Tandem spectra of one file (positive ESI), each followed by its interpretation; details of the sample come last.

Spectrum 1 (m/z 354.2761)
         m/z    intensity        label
     86.0994           12
    135.0040            8
    147.0587            8
    159.0675          164  C10H9NO+•
    160.0804           13
    168.0877            8
    172.0758          282  C11H10NO+
    173.0795           58
    180.0341            8
    186.0917           51  C12H12NO+
    199.1028            8
    214.1244           12
    215.1274            9
    219.0127            9
    228.1371           11  C15H18NO+
    230.1444           10
    256.1684           11
    259.1711            8
    263.0891            8
    270.1826           11
    280.1523            8
    284.2051           13
    293.1742            9
    296.2981           14
    311.1811            8
    324.2335           13  C22H30NO+
    352.2644           26
    354.2787          999 C24H36NO+ (precursor)
Identity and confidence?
Ion C24H36NO+, likely [M+H]+ of C24H35NO; structure open. Likely class: Quinolines and derivatives. (p = 0.94). RT = 7.5 min.
Ranked candidates for C24H35NO [M+H]+: CCCCCCCCC=CCCCCCc1cc(=O)c2ccccc2[nH]1 (in silico) 0.12; other 0.88

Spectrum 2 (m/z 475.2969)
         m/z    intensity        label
    135.0030           14
    175.0151           19
    225.0133           13
    251.0462          870 C12H12O4P+
    252.0498          167
    307.1092          999 C16H20O4P+
    307.1590           11
    308.1125          186
    309.1181           46
    310.1145           17
    336.0258           10
    363.1715          971 C20H28O4P+
    364.1771          209
    365.1806           33
    419.2355           85 C24H36O4P+
    420.2391           17
    439.0493           13
What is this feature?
Ion C28H44O4P+, likely [M+H]+ of C28H43O4P; structure open. Likely class: Organic phosphoric acids and derivatives. (p = 0.90). RT = 8.2 min.
Ranked candidates for C28H43O4P [M+H]+: bis(2,4-ditert-butylphenyl) hydrogen phosphate, CC(C)(C)c1ccc(OP(=O)(O)Oc2ccc(C(C)(C)C)cc2C(C)(C)C)c(C(C)(C)C)c1 0.30; bis(2,6-ditert-butylphenyl) hydrogen phosphate, CC(C)(C)c1cccc(C(C)(C)C)c1OP(=O)(O)Oc1c(C(C)(C)C)cccc1C(C)(C)C 0.07; CC(C)(C)CC(C)(C)c1ccc(OP(=O)(O)Oc2ccc(C(C)(C)CC(C)(C)C)cc2)cc1 0.04; bis(3,5-ditert-butylphenyl) hydrogen phosphate, CC(C)(C)c1cc(OP(=O)(O)Oc2cc(C(C)(C)C)cc(C(C)(C)C)c2)cc(C(C)(C)C)c1 0.03; other 0.56

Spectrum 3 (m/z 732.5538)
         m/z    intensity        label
     95.0856           86     C7H11+
    109.1011          109     C8H13+
    113.1318           68     C8H17+
    137.1288          137
    140.0664           68
    149.1318           69    C11H17+
    150.9763          121
    164.0098          100  C4H7NO4P+
    167.1444           72
    175.0347           78
    184.0738          220 C5H15NO4P+
    190.1163           76
    205.1936           69
    279.2673          211   C19H35O+
    305.1592           76
    336.1034           71
    519.2613           71
    589.5176          266  C38H69O4+
    590.5250          101 C34H73NO4P+
    591.5370          999  C38H71O4+
    592.4930           87 C36H66NO5+
    592.5347          680
    593.3230           79
    593.5481          198  C38H73O4+
    597.4837          127 C32H70O7P+
    599.1271           69
    693.4385           69
    695.4583           89
What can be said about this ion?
Composition C40H79NO8P+; not identified further. (p = 0.99). RT = 9.4 min

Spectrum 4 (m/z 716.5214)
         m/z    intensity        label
     81.0709           87
     97.1026           59
    107.0877           69
    109.1036           39
    113.0956           73    C7H13O+
    121.1007           46     C9H13+
    133.0866           54
    135.0023           72
    135.1238           75
    137.1320           63    C10H17+
    164.0073           58
    177.1662           62
    217.1042           36
    265.2534           91   C18H33O+
    280.2661           84
    282.2792           47  C18H36NO+
    313.2801           37
    339.2935           55
    519.2601           92
    549.5053           36
    575.5045          999  C37H67O4+
    576.5063          396
    577.5184          190  C37H69O4+
    578.5275          158
    579.5359          149  C37H71O4+
    580.5432           68
    713.4714           50
    714.3314           42
What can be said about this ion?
Lipid: PE 34:2 (C39H74NO8P, [M+H]+). RT = 9.4 min

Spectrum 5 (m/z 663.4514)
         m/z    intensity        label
    117.0929           55
    133.0884           65
    151.0719           54
    154.0960           57
    171.1040           52
    172.0484           60
    177.0406           49
    188.9546           52
    209.0340           49
    227.1936           48
    283.2573           52
    297.0104           61
    383.1379           54
    384.1440           87
    439.2017          569 C26H32O4P+
    495.2649          999 C30H40O4P+
    496.2731          122 C30H41O4P+•
    498.2753           65
    538.3974           59
    551.3287          391 C34H48O4P+
    552.3358          226 C34H49O4P+•
    578.9760           51
    607.3926          477 C38H56O4P+
    608.3942          102
    622.9036           55
    659.5452           51
    661.3770           51
    663.4431          353
Annotation?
Tentative: Tris(2,4-di-tert-butylphenyl)phosphate (C42H63O4P, [M+H]+), c1c(C(C)(C)C)ccc(OP(=O)(Oc2ccc(C(C)(C)C)cc2C(C)(C)C)Oc2ccc(C(C)(C)C)cc2C(C)(C)C)c1C(C)(C)C, or a close isomer. RT = 10.8 min

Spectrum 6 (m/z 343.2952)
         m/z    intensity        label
     82.9457           39
     95.0842           45
     99.1188           58
    105.0368           65
    109.1028           34
    113.0615           37
    115.0778           42
    124.9353           57
    150.0174           57
    161.0223           49
    164.9293           37
    179.1119           43
    181.0512           58
    183.1760           98
    184.1742           36
    184.8866           34
    186.8936           46
    197.1108           37
    200.2038           59
    212.2353           38
    215.0447           38
    240.2325          999  C15H30NO+
    241.2338           68
    260.9335           33
    283.0853           37
    329.2038           33
    340.3941          364
    341.3993          123
What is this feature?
Composition C19H39N2O3+; not identified further. (p = 1.00). RT = 12.6 min

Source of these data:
Source: Pseudomonas aeruginosa
Instrument: maXis
Method: Bruker maXis LC-MS/MS
Strain: PA14
Project: MIMB Feature Based Molecular Networking for Metabolite Annotation Sample Data
Accession: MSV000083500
